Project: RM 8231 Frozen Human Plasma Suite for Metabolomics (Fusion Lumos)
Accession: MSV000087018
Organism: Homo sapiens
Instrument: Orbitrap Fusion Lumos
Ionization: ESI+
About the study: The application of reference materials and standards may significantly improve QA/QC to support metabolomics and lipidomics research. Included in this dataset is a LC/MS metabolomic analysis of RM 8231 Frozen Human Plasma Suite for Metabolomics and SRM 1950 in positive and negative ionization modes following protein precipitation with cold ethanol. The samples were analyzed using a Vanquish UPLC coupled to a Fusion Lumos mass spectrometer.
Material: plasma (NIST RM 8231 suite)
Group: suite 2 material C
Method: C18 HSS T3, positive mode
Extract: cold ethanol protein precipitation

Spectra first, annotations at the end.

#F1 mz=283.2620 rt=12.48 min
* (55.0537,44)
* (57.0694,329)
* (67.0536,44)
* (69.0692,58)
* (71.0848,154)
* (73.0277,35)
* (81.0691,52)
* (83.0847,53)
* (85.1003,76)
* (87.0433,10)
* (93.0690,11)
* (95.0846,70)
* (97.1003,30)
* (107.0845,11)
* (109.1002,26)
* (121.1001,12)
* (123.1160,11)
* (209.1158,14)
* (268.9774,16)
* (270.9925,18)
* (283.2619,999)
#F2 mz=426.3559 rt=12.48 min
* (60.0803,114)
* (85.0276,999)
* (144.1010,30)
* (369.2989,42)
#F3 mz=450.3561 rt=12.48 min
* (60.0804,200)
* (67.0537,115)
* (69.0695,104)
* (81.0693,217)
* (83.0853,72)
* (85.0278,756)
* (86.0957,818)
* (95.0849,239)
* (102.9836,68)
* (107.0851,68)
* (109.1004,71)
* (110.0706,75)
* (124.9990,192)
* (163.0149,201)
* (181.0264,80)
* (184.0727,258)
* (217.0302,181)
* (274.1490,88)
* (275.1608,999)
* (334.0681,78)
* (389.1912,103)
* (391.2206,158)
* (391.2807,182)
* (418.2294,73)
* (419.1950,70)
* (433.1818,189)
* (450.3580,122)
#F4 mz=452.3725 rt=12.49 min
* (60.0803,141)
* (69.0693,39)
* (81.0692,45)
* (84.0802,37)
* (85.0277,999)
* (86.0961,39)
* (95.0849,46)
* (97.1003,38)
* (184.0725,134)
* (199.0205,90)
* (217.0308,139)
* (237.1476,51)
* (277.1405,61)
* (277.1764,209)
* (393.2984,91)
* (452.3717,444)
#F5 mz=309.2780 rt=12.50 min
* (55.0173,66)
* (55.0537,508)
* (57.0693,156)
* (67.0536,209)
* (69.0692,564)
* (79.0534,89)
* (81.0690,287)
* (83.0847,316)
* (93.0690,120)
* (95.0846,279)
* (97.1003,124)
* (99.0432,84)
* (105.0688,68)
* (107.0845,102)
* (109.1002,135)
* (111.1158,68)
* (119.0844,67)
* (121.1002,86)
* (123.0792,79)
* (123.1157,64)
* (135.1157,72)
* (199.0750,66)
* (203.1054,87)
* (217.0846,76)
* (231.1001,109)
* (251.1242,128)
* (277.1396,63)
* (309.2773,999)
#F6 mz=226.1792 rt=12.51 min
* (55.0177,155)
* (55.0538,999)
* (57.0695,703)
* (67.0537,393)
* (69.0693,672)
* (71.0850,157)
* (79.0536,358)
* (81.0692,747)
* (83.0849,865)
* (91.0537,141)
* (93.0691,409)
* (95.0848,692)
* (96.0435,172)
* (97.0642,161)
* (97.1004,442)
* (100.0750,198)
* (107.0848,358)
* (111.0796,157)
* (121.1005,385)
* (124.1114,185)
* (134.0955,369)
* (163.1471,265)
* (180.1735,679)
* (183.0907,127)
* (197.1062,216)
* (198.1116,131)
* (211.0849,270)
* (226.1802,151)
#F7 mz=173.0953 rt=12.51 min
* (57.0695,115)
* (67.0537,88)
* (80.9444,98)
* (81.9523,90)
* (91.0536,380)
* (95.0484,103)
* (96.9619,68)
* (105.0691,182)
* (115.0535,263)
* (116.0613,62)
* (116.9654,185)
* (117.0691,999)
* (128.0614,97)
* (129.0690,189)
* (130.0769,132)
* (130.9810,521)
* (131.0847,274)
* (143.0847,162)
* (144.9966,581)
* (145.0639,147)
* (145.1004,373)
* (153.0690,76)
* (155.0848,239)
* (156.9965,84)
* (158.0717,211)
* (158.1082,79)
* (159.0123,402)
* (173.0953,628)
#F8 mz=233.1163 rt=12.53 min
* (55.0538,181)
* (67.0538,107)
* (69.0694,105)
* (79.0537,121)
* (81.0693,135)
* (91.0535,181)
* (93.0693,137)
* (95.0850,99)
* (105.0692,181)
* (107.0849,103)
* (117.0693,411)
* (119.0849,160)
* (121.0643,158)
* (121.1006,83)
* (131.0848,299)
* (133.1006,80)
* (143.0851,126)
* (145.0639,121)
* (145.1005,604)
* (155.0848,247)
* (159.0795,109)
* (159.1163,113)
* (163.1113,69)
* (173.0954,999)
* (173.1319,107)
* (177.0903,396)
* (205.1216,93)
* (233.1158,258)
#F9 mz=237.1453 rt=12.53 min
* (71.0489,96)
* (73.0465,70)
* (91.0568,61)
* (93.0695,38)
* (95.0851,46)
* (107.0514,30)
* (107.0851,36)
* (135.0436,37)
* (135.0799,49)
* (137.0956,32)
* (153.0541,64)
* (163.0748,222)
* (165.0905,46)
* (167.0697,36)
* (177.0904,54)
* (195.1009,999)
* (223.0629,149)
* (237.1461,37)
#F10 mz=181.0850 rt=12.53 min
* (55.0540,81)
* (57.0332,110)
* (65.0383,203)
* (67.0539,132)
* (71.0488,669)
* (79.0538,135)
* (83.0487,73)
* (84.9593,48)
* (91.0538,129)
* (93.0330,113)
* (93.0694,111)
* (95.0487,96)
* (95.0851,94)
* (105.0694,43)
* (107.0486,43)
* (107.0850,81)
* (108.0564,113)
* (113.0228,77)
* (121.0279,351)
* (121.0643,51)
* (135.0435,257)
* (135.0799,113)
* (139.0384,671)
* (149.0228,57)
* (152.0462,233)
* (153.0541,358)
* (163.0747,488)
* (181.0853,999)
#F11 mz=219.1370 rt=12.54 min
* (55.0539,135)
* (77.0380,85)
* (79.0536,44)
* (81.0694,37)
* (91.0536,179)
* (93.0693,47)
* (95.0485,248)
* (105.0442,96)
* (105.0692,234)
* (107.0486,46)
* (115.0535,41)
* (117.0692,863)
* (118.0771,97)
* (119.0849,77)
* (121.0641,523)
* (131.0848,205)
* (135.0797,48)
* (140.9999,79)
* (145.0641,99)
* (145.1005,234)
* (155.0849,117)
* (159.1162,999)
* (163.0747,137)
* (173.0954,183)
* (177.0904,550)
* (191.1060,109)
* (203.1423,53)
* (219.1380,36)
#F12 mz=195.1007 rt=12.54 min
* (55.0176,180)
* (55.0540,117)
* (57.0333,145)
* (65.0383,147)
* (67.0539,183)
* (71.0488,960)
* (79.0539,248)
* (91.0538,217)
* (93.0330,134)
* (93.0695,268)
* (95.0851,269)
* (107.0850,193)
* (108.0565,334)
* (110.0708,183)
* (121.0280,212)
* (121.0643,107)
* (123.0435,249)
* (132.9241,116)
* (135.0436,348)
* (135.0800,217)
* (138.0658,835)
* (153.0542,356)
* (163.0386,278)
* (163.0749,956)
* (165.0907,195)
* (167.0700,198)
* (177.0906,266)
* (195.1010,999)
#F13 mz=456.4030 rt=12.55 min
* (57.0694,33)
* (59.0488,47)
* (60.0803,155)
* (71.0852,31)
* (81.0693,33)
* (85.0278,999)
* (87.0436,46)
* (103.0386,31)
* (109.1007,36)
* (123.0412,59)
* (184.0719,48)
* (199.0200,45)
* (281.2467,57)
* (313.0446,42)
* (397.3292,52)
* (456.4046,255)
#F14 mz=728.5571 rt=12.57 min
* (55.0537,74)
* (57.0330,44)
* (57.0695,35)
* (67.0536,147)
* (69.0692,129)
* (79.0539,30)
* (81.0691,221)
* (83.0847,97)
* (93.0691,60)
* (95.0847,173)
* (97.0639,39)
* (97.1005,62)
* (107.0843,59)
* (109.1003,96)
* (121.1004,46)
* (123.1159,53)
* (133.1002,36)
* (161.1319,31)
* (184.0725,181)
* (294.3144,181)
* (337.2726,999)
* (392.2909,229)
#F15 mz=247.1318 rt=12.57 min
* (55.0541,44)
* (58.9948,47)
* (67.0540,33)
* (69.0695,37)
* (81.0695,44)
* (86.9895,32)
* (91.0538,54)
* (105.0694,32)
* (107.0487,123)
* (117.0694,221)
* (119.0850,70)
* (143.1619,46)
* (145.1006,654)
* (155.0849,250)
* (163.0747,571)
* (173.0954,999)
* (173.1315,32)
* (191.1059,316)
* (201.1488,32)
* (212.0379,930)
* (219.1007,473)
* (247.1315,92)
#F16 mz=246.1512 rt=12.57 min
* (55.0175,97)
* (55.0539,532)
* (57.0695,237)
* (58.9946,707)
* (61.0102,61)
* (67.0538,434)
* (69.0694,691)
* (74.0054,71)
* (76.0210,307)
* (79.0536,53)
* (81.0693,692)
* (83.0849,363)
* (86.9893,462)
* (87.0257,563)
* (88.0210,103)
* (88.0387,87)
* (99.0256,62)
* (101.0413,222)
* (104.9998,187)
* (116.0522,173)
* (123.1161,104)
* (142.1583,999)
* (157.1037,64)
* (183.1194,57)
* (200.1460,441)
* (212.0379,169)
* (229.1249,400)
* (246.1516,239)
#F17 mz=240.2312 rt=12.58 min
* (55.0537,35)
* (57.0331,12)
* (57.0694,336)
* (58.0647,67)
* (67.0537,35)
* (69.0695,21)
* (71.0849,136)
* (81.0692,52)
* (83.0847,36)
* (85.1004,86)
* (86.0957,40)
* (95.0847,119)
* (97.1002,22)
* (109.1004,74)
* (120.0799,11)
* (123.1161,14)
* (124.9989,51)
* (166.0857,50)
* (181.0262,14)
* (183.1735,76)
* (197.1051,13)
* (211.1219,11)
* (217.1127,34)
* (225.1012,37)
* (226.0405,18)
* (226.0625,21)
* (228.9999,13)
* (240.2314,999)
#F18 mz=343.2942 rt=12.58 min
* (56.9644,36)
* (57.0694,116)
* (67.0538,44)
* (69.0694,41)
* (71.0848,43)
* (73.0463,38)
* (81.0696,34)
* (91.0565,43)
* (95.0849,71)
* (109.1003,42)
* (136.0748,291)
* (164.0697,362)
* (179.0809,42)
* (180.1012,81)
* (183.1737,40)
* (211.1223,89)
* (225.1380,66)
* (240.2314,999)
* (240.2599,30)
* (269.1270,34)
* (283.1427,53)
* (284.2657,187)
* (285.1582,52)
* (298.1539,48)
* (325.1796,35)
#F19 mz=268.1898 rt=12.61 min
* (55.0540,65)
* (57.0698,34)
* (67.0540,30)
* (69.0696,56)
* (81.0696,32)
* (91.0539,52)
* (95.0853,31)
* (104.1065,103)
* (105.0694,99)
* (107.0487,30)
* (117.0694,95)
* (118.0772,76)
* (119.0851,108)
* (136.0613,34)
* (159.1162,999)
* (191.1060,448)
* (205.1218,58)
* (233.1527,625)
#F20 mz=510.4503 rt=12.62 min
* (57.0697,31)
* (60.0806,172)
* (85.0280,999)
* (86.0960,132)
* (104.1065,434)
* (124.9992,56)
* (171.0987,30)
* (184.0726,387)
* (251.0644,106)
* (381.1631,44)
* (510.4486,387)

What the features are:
F1 (283.2620): Ion formula C18H35O2+; adduct and structure open.
Fragment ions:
- 55.0537 C4H7+
- 57.0694 C4H9+
- 67.0536 C5H7+
- 69.0692 C5H9+
- 71.0848 C5H11+
- 73.0277 C3H5O2+
- 81.0691 C6H9+
- 83.0847 C6H11+
- 85.1003 C6H13+
- 95.0846 C7H11+
- 97.1003 C7H13+
- 109.1002 C8H13+
- 283.2619 C18H35O2+ precursor
F2 (426.3559): Ion formula C25H48NO4+; adduct and structure open. Likely class: Fatty Acyls.
Fragment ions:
- 60.0803 C3H10N+
- 85.0276 C4H5O2+
F3 (450.3561): acylcarnitine; CAR 20:3; C27H47NO4; [M+H]+.
Fragment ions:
- 60.0804 C3H10N+
- 67.0537 C5H7+
- 69.0695 C5H9+
- 81.0693 C6H9+
- 83.0853 C6H11+
- 85.0278 C4H5O2+
- 86.0957 C5H12N+
- 95.0849 C7H11+
- 107.0851 C8H11+
- 109.1004 C8H13+
- 184.0727 C9H12O4+•
- 391.2807 C24H39O4+ loss of C3H9N
- 450.3580 C27H48NO4+ precursor
F4 (452.3725): Lipid: CAR 20:2 (C27H49NO4, [M+H]+).
Fragment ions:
- 60.0803 C3H10N+
- 81.0692 C6H9+
- 85.0277 C4H5O2+
- 95.0849 C7H11+
- 184.0725 C9H12O4+•
- 237.1476 C14H21O3+
- 393.2984 C24H41O4+ loss of C3H9N
- 452.3717 C27H50NO4+ precursor
F5 (309.2780): Ion formula C20H37O2+; adduct and structure open. Confidence 1.00.
Fragment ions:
- 55.0173 C3H3O+
- 55.0537 C4H7+
- 57.0693 C4H9+
- 67.0536 C5H7+
- 69.0692 C5H9+
- 79.0534 C6H7+
- 81.0690 C6H9+
- 83.0847 C6H11+
- 93.0690 C7H9+
- 95.0846 C7H11+
- 97.1003 C7H13+
- 99.0432 C5H7O2+
- 105.0688 C8H9+
- 107.0845 C8H11+
- 109.1002 C8H13+
- 111.1158 C8H15+
- 119.0844 C9H11+
- 121.1002 C9H13+
- 123.0792 C8H11O+
- 123.1157 C9H15+
- 135.1157 C10H15+
- 309.2773 C20H37O2+ precursor
F6 (226.1792): Ion formula C13H24NO2+; adduct and structure open.
Fragment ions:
- 55.0177 C3H3O+
- 55.0538 C4H7+
- 57.0695 C4H9+
- 67.0537 C5H7+
- 69.0693 C5H9+
- 71.0850 C5H11+
- 79.0536 C6H7+
- 81.0692 C6H9+
- 83.0849 C6H11+
- 91.0537 C7H7+
- 93.0691 C7H9+
- 95.0848 C7H11+
- 96.0435 C5H6NO+
- 97.0642 C6H9O+
- 97.1004 C7H13+
- 100.0750 C5H10NO+
- 107.0848 C8H11+
- 111.0796 C7H11O+
- 121.1005 C9H13+
- 124.1114 C8H14N+
- 163.1471 C12H19+ loss of CH5NO2
- 180.1735 C12H22N+ loss of CH2O2
- 226.1802 C13H24NO2+ precursor
F7 (173.0953): Ion formula C12H13O+; adduct and structure open. Co-elutes with F8, which gives this ion as a fragment: possibly formed in the source.
Fragment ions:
- 57.0695 C4H9+
- 67.0537 C5H7+
- 91.0536 C7H7+ loss of C5H6O
- 95.0484 C6H7O+ loss of C6H6
- 105.0691 C8H9+ loss of C4H4O
- 115.0535 C9H7+ loss of C3H6O
- 117.0691 C9H9+ loss of C3H4O
- 129.0690 C10H9+ loss of C2H4O
- 130.0769 C10H10+•
- 131.0847 C10H11+ loss of C2H2O
- 143.0847 C11H11+ loss of CH2O
- 145.0639 C10H9O+ loss of C2H4
- 145.1004 C11H13+ loss of CO
- 155.0848 C12H11+ loss of H2O
- 158.0717 C11H10O+•
- 173.0953 C12H13O+ precursor
F8 (233.1163): Ion formula C14H17O3+; adduct and structure open. Confidence 1.00.
Fragment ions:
- 55.0538 C4H7+
- 67.0538 C5H7+
- 69.0694 C5H9+
- 79.0537 C6H7+
- 81.0693 C6H9+
- 91.0535 C7H7+
- 93.0693 C7H9+
- 95.0850 C7H11+
- 105.0692 C8H9+
- 107.0849 C8H11+
- 117.0693 C9H9+
- 119.0849 C9H11+
- 121.0643 C8H9O+
- 121.1006 C9H13+
- 131.0848 C10H11+
- 133.1006 C10H13+
- 143.0851 C11H11+ loss of C3H6O3
- 145.0639 C10H9O+ loss of C4H8O2
- 145.1005 C11H13+ loss of C3H4O3
- 155.0848 C12H11+ loss of C2H6O3
- 159.0795 C11H11O+ loss of C3H6O2
- 159.1163 C12H15+ loss of C2H2O3
- 163.1113 C11H15O+ loss of C3H2O2
- 173.0954 C12H13O+ loss of C2H4O2
- 177.0903 C11H13O2+ loss of C3H4O
- 205.1216 C13H17O2+ loss of CO
- 233.1158 C14H17O3+ precursor
F9 (237.1453): Ion formula C14H21O3+; adduct and structure open.
Fragment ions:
- 71.0489 C4H7O+
- 95.0851 C7H11+
- 135.0799 C9H11O+
- 153.0541 C8H9O3+ loss of C6H12
- 163.0748 C10H11O2+ loss of C4H10O
- 165.0905 C10H13O2+ loss of C4H8O
- 177.0904 C11H13O2+ loss of C3H8O
- 195.1009 C11H15O3+ loss of C3H6
- 237.1461 C14H21O3+ precursor
F10 (181.0850): Likely formula C10H12O3 ([M+H]+, ion C10H13O3+).
Fragment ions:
- 55.0540 C4H7+
- 57.0332 C3H5O+
- 65.0383 C5H5+
- 67.0539 C5H7+
- 71.0488 C4H7O+
- 79.0538 C6H7+
- 83.0487 C5H7O+ loss of C5H6O2
- 91.0538 C7H7+ loss of C3H6O3
- 93.0330 C6H5O+ loss of C4H8O2
- 93.0694 C7H9+ loss of C3H4O3
- 95.0487 C6H7O+ loss of C4H6O2
- 95.0851 C7H11+ loss of C3H2O3
- 105.0694 C8H9+ loss of C2H4O3
- 107.0486 C7H7O+ loss of C3H6O2
- 107.0850 C8H11+ loss of C2H2O3
- 108.0564 C7H8O+•
- 113.0228 C5H5O3+ loss of C5H8
- 121.0279 C7H5O2+ loss of C3H8O
- 121.0643 C8H9O+ loss of C2H4O2
- 135.0435 C8H7O2+ loss of C2H6O
- 135.0799 C9H11O+ loss of CH2O2
- 139.0384 C7H7O3+ loss of C3H6
- 152.0462 C8H8O3+•
- 153.0541 C8H9O3+ loss of C2H4
- 163.0747 C10H11O2+ loss of H2O
- 181.0853 C10H13O3+ precursor
Possible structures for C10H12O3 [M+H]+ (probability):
- 1-(2,4-Dihydroxyphenyl)-1-butanone, CCCC(=O)c1ccc(O)cc1O, p=0.07
- 4-hydroxy-6-[(E)-pent-1-enyl]pyran-2-one, CCCC=Cc1cc(O)cc(=O)o1, p=0.05
- something else, p=0.88
F11 (219.1370): Ion formula C14H19O2+; adduct and structure open. Confidence 1.00.
Fragment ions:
- 55.0539 C4H7+
- 77.0380 C6H5+
- 79.0536 C6H7+
- 91.0536 C7H7+
- 93.0693 C7H9+
- 95.0485 C6H7O+
- 105.0692 C8H9+
- 107.0486 C7H7O+
- 115.0535 C9H7+
- 117.0692 C9H9+
- 119.0849 C9H11+
- 121.0641 C8H9O+ loss of C6H10O
- 131.0848 C10H11+ loss of C4H8O2
- 135.0797 C9H11O+ loss of C5H8O
- 145.0641 C10H9O+ loss of C4H10O
- 145.1005 C11H13+ loss of C3H6O2
- 155.0849 C12H11+ loss of C2H8O2
- 159.1162 C12H15+ loss of C2H4O2
- 163.0747 C10H11O2+ loss of C4H8
- 173.0954 C12H13O+ loss of C2H6O
- 177.0904 C11H13O2+ loss of C3H6
- 191.1060 C12H15O2+ loss of C2H4
- 219.1380 C14H19O2+ precursor
F12 (195.1007): Ion formula C11H15O3+; adduct and structure open.
Fragment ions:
- 55.0176 C3H3O+
- 55.0540 C4H7+
- 57.0333 C3H5O+
- 65.0383 C5H5+
- 67.0539 C5H7+
- 71.0488 C4H7O+
- 79.0539 C6H7+
- 91.0538 C7H7+
- 93.0330 C6H5O+
- 93.0695 C7H9+
- 95.0851 C7H11+
- 107.0850 C8H11+ loss of C3H4O3
- 108.0565 C7H8O+•
- 121.0280 C7H5O2+ loss of C4H10O
- 121.0643 C8H9O+ loss of C3H6O2
- 123.0435 C7H7O2+ loss of C4H8O
- 135.0436 C8H7O2+ loss of C3H8O
- 135.0800 C9H11O+ loss of C2H4O2
- 138.0658 C8H10O2+•
- 153.0542 C8H9O3+ loss of C3H6
- 163.0749 C10H11O2+ loss of CH4O
- 165.0907 C10H13O2+ loss of CH2O
- 167.0700 C9H11O3+ loss of C2H4
- 177.0906 C11H13O2+ loss of H2O
- 195.1010 C11H15O3+ precursor
F13 (456.4030): Level 3: CAR 20:0 | C27H53NO4 | [M+H]+.
Fragment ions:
- 59.0488 C3H7O+
- 60.0803 C3H10N+
- 85.0278 C4H5O2+
- 87.0436 C4H7O2+
- 397.3292 C24H45O4+ loss of C3H9N
- 456.4046 C27H54NO4+ precursor
F14 (728.5571): Ion formula C41H79NO7P+; adduct and structure open. Likely class: Glycerophospholipids.
Fragment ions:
- 55.0537 C4H7+
- 57.0330 C3H5O+
- 67.0536 C5H7+
- 69.0692 C5H9+
- 81.0691 C6H9+
- 83.0847 C6H11+
- 93.0691 C7H9+
- 95.0847 C7H11+
- 97.1005 C7H13+
- 107.0843 C8H11+
- 109.1003 C8H13+
- 121.1004 C9H13+
- 123.1159 C9H15+
- 184.0725 C5H15NO4P+
- 294.3144 C20H40N+
F15 (247.1318): Ion formula C15H19O3+; adduct and structure open. Confidence 1.00.
Fragment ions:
- 55.0541 C4H7+
- 81.0695 C6H9+
- 91.0538 C7H7+
- 107.0487 C7H7O+
- 117.0694 C9H9+
- 119.0850 C9H11+
- 145.1006 C11H13+
- 155.0849 C12H11+ loss of C3H8O3
- 163.0747 C10H11O2+ loss of C5H8O
- 173.0954 C12H13O+ loss of C3H6O2
- 191.1059 C12H15O2+ loss of C3H4O
- 219.1007 C13H15O3+ loss of C2H4
- 247.1315 C15H19O3+ precursor
Possible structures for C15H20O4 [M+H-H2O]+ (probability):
- 2-[4-(3-ethoxy-2-methyl-3-oxopropyl)phenyl]propanoic acid, CCOC(=O)C(C)Cc1ccc(C(C)C(=O)O)cc1, p=0.44
- something else, p=0.56
F16 (246.1512): Ion formula C12H24NO2S+; adduct and structure open. Likely class: Carboxylic acids and derivatives. Confidence 1.00.
Fragment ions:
- 55.0175 C3H3O+
- 55.0539 C4H7+
- 57.0695 C4H9+
- 58.9946 C2H3S+
- 61.0102 C2H5S+
- 67.0538 C5H7+
- 69.0694 C5H9+
- 74.0054 C2H4NS+
- 76.0210 C2H6NS+
- 79.0536 C6H7+
- 81.0693 C6H9+
- 83.0849 C6H11+
- 86.9893 C3H3OS+
- 87.0257 C4H7S+
- 88.0210 C3H6NS+
- 88.0387 C3H6NO2+
- 99.0256 C5H7S+
- 101.0413 C5H9S+
- 104.9998 C3H5O2S+
- 116.0522 C5H10NS+
- 123.1161 C9H15+
- 142.1583 C9H20N+
- 157.1037 C9H17S+ loss of C3H7NO2
- 183.1194 C11H19S+ loss of CH5NO2
- 200.1460 C11H22NS+ loss of CH2O2
- 229.1249 C12H21O2S+ loss of NH3
- 246.1516 C12H24NO2S+ precursor
F17 (240.2312): Ion formula C15H30NO+; adduct and structure open.
Fragment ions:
- 55.0537 C4H7+
- 57.0694 C4H9+
- 58.0647 C3H8N+
- 67.0537 C5H7+
- 69.0695 C5H9+
- 71.0849 C5H11+
- 81.0692 C6H9+
- 83.0847 C6H11+
- 85.1004 C6H13+
- 86.0957 C5H12N+
- 95.0847 C7H11+
- 97.1002 C7H13+
- 109.1004 C8H13+
- 123.1161 C9H15+
- 183.1735 C12H23O+ loss of C3H7N
- 240.2314 C15H30NO+ precursor
Possible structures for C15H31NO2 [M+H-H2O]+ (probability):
- Lauric isopropanolamide, CCCCCCCCCCCC(=O)NCC(C)O, p=0.15
- N-(3-hydroxypropyl)dodecanamide, CCCCCCCCCCCC(=O)NCCCO, p=0.08
- something else, p=0.77
F18 (343.2942): Ion formula C19H39N2O3+; adduct and structure open.
Fragment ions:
- 57.0694 C4H9+
- 67.0538 C5H7+
- 69.0694 C5H9+
- 71.0848 C5H11+
- 95.0849 C7H11+
- 109.1003 C8H13+
- 136.0748 C8H10NO+
- 180.1012 C10H14NO2+
- 240.2314 C15H30NO+
F19 (268.1898): Likely formula C15H22O3 ([M+NH4]+, ion C15H26NO3+).
Fragment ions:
- 55.0540 C4H7+
- 69.0696 C5H9+
- 91.0539 C7H7+
- 105.0694 C8H9+
- 117.0694 C9H9+
- 119.0851 C9H11+
- 159.1162 C12H15+
- 191.1060 C12H15O2+ loss of C3H11NO
- 205.1218 C13H17O2+ loss of C2H9NO
- 233.1527 C15H21O2+ loss of H2O + NH3
Possible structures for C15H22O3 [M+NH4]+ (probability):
- CCOC(=O)C(C)c1ccc(CC(C)(C)O)cc1 (in silico), p=0.14
- CCOC(=O)C(C)c1ccc(C(O)C(C)C)cc1 (in silico), p=0.03
- something else, p=0.83
F20 (510.4503): acylcarnitine; CAR 24:1; C31H59NO4; [M+H]+. The chain is known only by its carbons and double bonds.
Fragment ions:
- 60.0806 C3H10N+
- 85.0280 C4H5O2+
- 86.0960 C5H12N+
- 104.1065 C5H14NO+
- 184.0726 C9H12O4+•
- 510.4486 C31H60NO4+ precursor
